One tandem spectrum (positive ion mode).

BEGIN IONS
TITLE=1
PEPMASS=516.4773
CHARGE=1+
95.0855 12 C7H11+
114.1276 15 C7H16N+
147.1040 11
161.1164 12
215.1628 10
243.2104 17 C18H27+
256.2534 36
257.2655 21
260.2357 100 C18H30N+
261.2437 24
262.2444 19
263.2512 13
278.2513 21
469.3098 14
END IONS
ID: Ion formula C34H62NO2+; adduct and structure open. Observed at 9.3 min.

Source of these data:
Organism or sample type: Oculina patagonica
Acquired on: maXis
Study design: Oculina patagonica corals and the pathogens Vibrio mediterranei and Vibrio coralliilyticus were studied alone and together, in petri-dish cultures and in coral experiments at 20 and 28 °C. Corals were uninfected, infected, or exposed to vibrios enclosed in dialysis membranes. The aim was to see how Vibrio competition changes coral metabolomes.
Method: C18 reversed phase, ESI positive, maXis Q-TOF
Setting: 20 °C
Treatment: uninfected control
Material: coral tissue
Study: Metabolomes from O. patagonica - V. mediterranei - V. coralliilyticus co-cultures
Keywords: Coral, vibrio, Coral bleaching
